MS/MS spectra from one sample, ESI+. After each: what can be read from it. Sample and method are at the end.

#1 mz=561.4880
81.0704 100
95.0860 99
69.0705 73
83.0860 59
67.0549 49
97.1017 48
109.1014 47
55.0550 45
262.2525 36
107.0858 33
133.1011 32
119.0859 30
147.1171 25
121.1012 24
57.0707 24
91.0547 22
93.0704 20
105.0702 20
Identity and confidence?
[2M+H]+ of C18H32O2. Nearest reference: FA 18:2; the fit is partial. Compound class: fatty acid. RT = 566 s.
Annotated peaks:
- 81.0704 = C6H9+
- 83.0860 = C6H11+
- 91.0547 = C7H7+
- 93.0704 = C7H9+
- 95.0860 = C7H11+
- 97.1017 = C7H13+
- 105.0702 = C8H9+
- 107.0858 = C8H11+
- 109.1014 = C8H13+
- 119.0859 = C9H11+
- 121.1012 = C9H13+
- 133.1011 = C10H13+
- 147.1171 = C11H15+

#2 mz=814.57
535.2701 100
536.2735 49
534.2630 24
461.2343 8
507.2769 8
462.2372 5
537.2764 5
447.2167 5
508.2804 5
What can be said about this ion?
Not annotated. RT = 542 s

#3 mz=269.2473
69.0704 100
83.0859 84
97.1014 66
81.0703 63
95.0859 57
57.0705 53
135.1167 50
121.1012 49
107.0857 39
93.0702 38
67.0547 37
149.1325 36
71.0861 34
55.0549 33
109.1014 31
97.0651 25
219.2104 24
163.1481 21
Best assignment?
Formula only (level 4): C17H32O2, [M+H]+. RT = 423 s.
Annotated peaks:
- 55.0549 = C4H7+
- 57.0705 = C4H9+
- 67.0547 = C5H7+
- 69.0704 = C5H9+
- 71.0861 = C5H11+
- 81.0703 = C6H9+
- 83.0859 = C6H11+
- 93.0702 = C7H9+
- 95.0859 = C7H11+
- 97.0651 = C6H9O+
- 97.1014 = C7H13+
- 107.0857 = C8H11+
- 109.1014 = C8H13+
- 121.1012 = C9H13+
- 135.1167 = C10H15+
- 219.2104 = C16H27+

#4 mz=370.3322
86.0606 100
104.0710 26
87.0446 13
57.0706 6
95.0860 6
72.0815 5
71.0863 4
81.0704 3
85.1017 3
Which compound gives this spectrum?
C22H43NO3, [M+H]+, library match (level 2). SMILES CCCCCCCCCCCCCCCCCC(=O)NCCCC(=O)O Branching and double-bond position are not determined by this spectrum. RT = 460 s.
Annotated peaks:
- 57.0706 = C4H9+
- 71.0863 = C5H11+
- 81.0704 = C6H9+
- 85.1017 = C6H13+
- 86.0606 = C4H8NO+
- 87.0446 = C4H7O2+
- 95.0860 = C7H11+
- 104.0710 = C4H10NO2+

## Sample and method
Source: Euphorbiaceae
Acquired on: Q-Exactive Plus
Preparation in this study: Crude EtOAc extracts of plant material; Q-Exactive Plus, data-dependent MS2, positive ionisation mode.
Method: Q-Exactive Plus, ddMS2, positive mode
Material: plant crude extract
Extract: ethyl acetate
Setting: New Caledonia
Study: New Caledonian Euphorbiaceae part1
Repository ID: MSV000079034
